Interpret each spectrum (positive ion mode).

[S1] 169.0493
{141.054, 100%} (C7H9O3+), {169.049, 46%} (C8H9O4+ precursor), {109.028, 31%} (C6H5O2+), {126.031, 20%} (C6H6O3+•), {81.034, 7%} (C5H5O+), {111.008, 5%} (C5H3O3+)
Ion C8H9O4+, likely [M+H]+ of C8H8O4; structure open. Retention time: 1.9 min.
Structure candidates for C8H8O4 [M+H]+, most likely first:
  2,6-Dimethoxyquinone, COC1=CC(=O)C=C(OC)C1=O (0.30)
  2,5-Dimethoxy-1,4-benzoquinone, COC1=CC(=O)C(OC)=CC1=O (0.17)
  4,5-dimethoxycyclohexa-3,5-diene-1,2-dione, COC1=CC(=O)C(=O)C=C1OC (0.09)
  3,5-dimethoxycyclohexa-3,5-diene-1,2-dione, COC1=CC(=O)C(=O)C(OC)=C1 (0.05)
  not listed (0.39)

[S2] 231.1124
{231.113, 100%} (C13H15N2O2+ precursor), {158.096, 69%} (C11H12N+), {83.061, 40%}, {188.071, 36%} (C11H10NO2+), {130.065, 25%} (C9H8N+), {146.060, 17%} (C9H8NO+), {214.086, 15%} (C13H12NO2+), {131.049, 15%},
{107.049, 14%}, {144.081, 13%} (C10H10N+)
[M+H]+ of C13H14N2O2. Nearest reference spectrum Tetrahydroharman-3-carboxylic acid, CC1NC(C(=O)O)Cc2c1[nH]c1ccccc21; the fit is partial, so an isomer is as likely. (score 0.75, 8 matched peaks). Retention time: 1.9 min.

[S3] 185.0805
{153.054, 100%} (C8H9O3+), {125.060, 45%} (C7H9O2+), {185.081, 31%} (C9H13O4+ precursor), {154.062, 30%} (C8H10O3+•), {110.036, 7%}, {170.057, 6%}, {139.039, 4%} (C7H7O3+)
Neutral formula C9H12O4 ([M+H]+); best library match 3,4,5-Trimethoxyphenol, SMILES COc1cc(O)cc(OC)c1OC. Retention time: 1.9 min.

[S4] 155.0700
{127.039, 100%} (C6H7O3+), {140.047, 74%} (C7H8O3+•), {99.044, 48%} (C5H7O2+), {113.964, 46%}, {72.937, 34%}, {139.039, 34%} (C7H7O3+), {95.049, 33%} (C6H7O+), {131.974, 28%},
{123.044, 19%} (C7H7O2+), {155.070, 18%} (C8H11O3+ precursor)
Ion formula C8H11O3+; adduct and structure open. Possibly formed in the source. Retention time: 1.9 min.

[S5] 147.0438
{147.044, 100%} (C9H7O2+ precursor), {119.049, 68%} (C8H7O+), {119.086, 52%}, {91.054, 49%} (C7H7+), {130.029, 11%}, {105.070, 11%}, {128.951, 7%}, {129.070, 6%},
{117.070, 5%}
Ion formula C9H7O2+; adduct and structure open. Possibly formed in the source. Retention time: 1.9 min.

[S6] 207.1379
{207.138, 100%} (C13H19O2+ precursor), {149.096, 55%} (C10H13O+), {161.096, 13%} (C11H13O+), {147.080, 12%} (C10H11O+), {189.128, 11%} (C13H17O+), {105.070, 9%} (C8H9+), {189.091, 9%}, {119.085, 8%} (C9H11+),
{133.101, 8%}, {147.117, 8%} (C11H15+)
Ion C13H19O2+, likely [M+H]+ of C13H18O2; structure open. Retention time: 2.0 min.
Structure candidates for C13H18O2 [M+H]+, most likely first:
  4-Oxo-b-ionone, CC(=O)C=CC1=C(C)C(=O)CCC1(C)C (0.07)
  CC1=CCC2(O1)C(C)=CC(=O)CC2(C)C (0.06)
  3,5,5-trimethyl-4-[(E)-3-oxobut-1-enyl]cyclohex-3-en-1-one, CC(=O)C=CC1=C(C)CC(=O)CC1(C)C (0.05)
  not listed (0.82)

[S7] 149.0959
{149.096, 100%} (C10H13O+ precursor), {121.065, 31%} (C8H9O+), {93.070, 28%} (C7H9+), {131.086, 27%} (C10H11+), {107.085, 25%} (C8H11+), {105.034, 19%} (C7H5O+), {121.101, 18%}, {91.054, 17%} (C7H7+),
{79.054, 11%} (C6H7+), {130.029, 10%}
Ion formula C10H13O+; adduct and structure open. Retention time: 2.0 min.

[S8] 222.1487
{222.149, 100%} (C13H20NO2+ precursor), {136.112, 79%} (C9H14N+), {87.044, 44%} (C4H7O2+), {163.075, 4%} (C10H11O2+), {137.115, 4%}
Ion formula C13H20NO2+; adduct and structure open. Retention time: 2.0 min.

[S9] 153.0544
{125.060, 100%} (C7H9O2+), {110.036, 41%} (C6H6O2+•), {153.055, 40%} (C8H9O3+ precursor), {95.049, 27%} (C6H7O+), {139.039, 20%} (C7H7O3+), {95.013, 9%} (C5H3O2+), {111.045, 7%} (C6H7O2+), {111.080, 4%},
{126.063, 4%}, {107.085, 4%}
Ion formula C8H9O3+; adduct and structure open. Retention time: 2.0 min.

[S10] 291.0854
{139.039, 100%} (C7H7O3+), {123.044, 59%} (C7H7O2+), {147.044, 21%} (C9H7O2+), {165.055, 20%} (C9H9O3+), {207.065, 10%} (C11H11O4+), {291.086, 7%} (C15H15O6+ precursor), {161.060, 5%} (C10H9O2+), {151.039, 4%} (C8H7O3+)
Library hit: epicatechin; C15H14O6; [M+H]+; Oc1cc(O)c2c(c1)OC(c1ccc(O)c(O)c1)C(O)C2. The spectrum does not separate it from 3`,4,4`,5,7-Pentahydroxyflavan (Oc1cc(O)c2c(c1)OC(c1ccc(O)c(O)c1)CC2O). Belongs to Phenylpropanoids and polyketides / Flavonoids. Retention time: 2.1 min.

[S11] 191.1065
{191.106, 100%} (C12H15O2+ precursor), {145.101, 51%} (C11H13+), {163.112, 45%} (C11H15O+), {149.060, 42%} (C9H9O2+), {149.096, 38%} (C10H13O+), {131.085, 37%} (C10H11+), {121.101, 33%}, {173.096, 25%} (C12H13O+),
{105.070, 20%} (C8H9+), {135.080, 20%}
Ion formula C12H15O2+; adduct and structure open. Retention time: 2.1 min.

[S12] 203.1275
{83.086, 100%} (C6H11+), {203.127, 40%} (C10H19O4+ precursor), {55.055, 35%} (C4H7+), {111.080, 28%} (C7H11O+), {93.070, 21%} (C7H9+), {69.070, 20%} (C5H9+), {57.034, 17%} (C3H5O+), {67.055, 10%} (C5H7+),
{129.091, 7%} (C7H13O2+), {55.018, 4%} (C3H3O+)
Ion formula C10H19O4+; adduct and structure open. Retention time: 2.1 min.
Structure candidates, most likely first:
  O=C(CCCCCCO)OCC(O)CO as [M+H-H2O]+ (in silico) (0.11)
  2,3-dihydroxypropyl hept-4-enoate, CCC=CCCC(=O)OCC(O)CO as [M+H]+ (0.04)
  not listed (0.85)

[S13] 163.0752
{163.075, 100%} (C10H11O2+ precursor), {107.049, 62%} (C7H7O+), {135.080, 45%}, {107.085, 14%} (C8H11+), {79.054, 14%} (C6H7+), {103.054, 12%} (C8H7+), {105.070, 11%} (C8H9+), {91.054, 10%} (C7H7+),
{117.070, 8%} (C9H9+), {55.018, 7%} (C3H3O+)
Ion formula C10H11O2+; adduct and structure open. Retention time: 2.1 min.

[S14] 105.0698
{105.070, 100%} (C8H9+ precursor), {79.054, 25%} (C6H7+), {103.054, 17%}, {95.049, 4%}, {53.039, 4%} (C4H5+)
Ion formula C8H9+; adduct and structure open. Retention time: 2.1 min.

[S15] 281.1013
{263.091, 100%} (C14H15O5+), {81.034, 97%} (C5H5O+), {221.081, 87%} (C12H13O4+), {235.096, 34%} (C13H15O4+), {281.101, 32%} (C14H17O6+ precursor), {191.070, 29%} (C11H11O3+), {204.078, 27%} (C12H12O3+•), {220.073, 21%} (C12H12O4+•),
{209.081, 19%} (C11H13O4+), {206.058, 18%} (C11H10O4+•)
Ion formula C14H17O6+; adduct and structure open. Retention time: 2.2 min.

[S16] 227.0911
{167.070, 100%} (C9H11O3+), {178.062, 60%} (C10H10O3+•), {209.081, 37%} (C11H13O4+), {227.091, 23%} (C11H15O5+ precursor), {195.065, 22%} (C10H11O4+), {166.062, 21%} (C9H10O3+•), {139.075, 19%} (C8H11O2+), {181.086, 17%} (C10H13O3+),
{163.039, 9%} (C9H7O3+), {152.047, 9%}
Ion formula C11H15O5+; adduct and structure open. Retention time: 2.2 min.

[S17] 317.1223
{194.057, 100%} (C10H10O4+•), {197.081, 64%} (C10H13O4+), {209.081, 63%} (C11H13O4+), {185.081, 43%} (C9H13O4+), {167.070, 37%} (C9H11O3+), {263.091, 36%} (C14H15O5+), {182.057, 31%} (C9H10O4+•), {178.062, 22%} (C10H10O3+•),
{170.057, 22%} (C8H10O4+•), {227.091, 18%} (C11H15O5+)
Ion C14H21O8+, likely [M+H]+ of C14H20O8; structure open. Retention time: 2.2 min.

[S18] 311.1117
{197.081, 100%} (C10H13O4+), {221.081, 99%} (C12H13O4+), {206.057, 35%} (C11H10O4+•), {182.057, 28%} (C9H10O4+•), {236.068, 26%} (C12H12O5+•), {192.078, 20%} (C11H12O3+•), {223.096, 18%} (C12H15O4+), {251.091, 18%} (C13H15O5+),
{275.091, 17%} (C15H15O5+), {247.096, 14%} (C14H15O4+)
Ion formula C15H19O7+; adduct and structure open. Retention time: 2.2 min.

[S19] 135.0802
{135.080, 100%}, {107.085, 62%} (C8H11+), {91.054, 43%} (C7H7+), {79.054, 42%} (C6H7+), {117.070, 26%} (C9H9+), {105.070, 25%} (C8H9+), {93.070, 15%} (C7H9+), {115.054, 15%},
{55.018, 13%} (C3H3O+), {69.034, 13%} (C4H5O+)
Ion formula C9H11O+; adduct and structure open. Retention time: 2.2 min.

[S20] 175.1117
{175.112, 100%} (C12H15O+ precursor), {133.101, 27%}, {157.101, 17%} (C12H13+), {91.054, 17%} (C7H7+), {119.085, 16%} (C9H11+), {93.070, 16%} (C7H9+), {147.080, 16%} (C10H11O+), {105.070, 16%} (C8H9+),
{95.049, 13%} (C6H7O+), {130.065, 11%}
Precursor ion composition C12H15O+; no structure assigned. Retention time: 2.2 min.

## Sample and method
Organism or sample type: Homo sapiens
Acquired on: Q Exactive
Study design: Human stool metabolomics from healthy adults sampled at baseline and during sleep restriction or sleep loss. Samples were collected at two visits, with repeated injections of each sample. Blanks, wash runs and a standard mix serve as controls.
This injection: treatment: sleep restriction/sleep loss; time: visit 2; extract: ethanol-water (9:1); method: C18 reverse phase, positive mode, Q Exactive; material: stool
Data set: ONR Primary - Stool
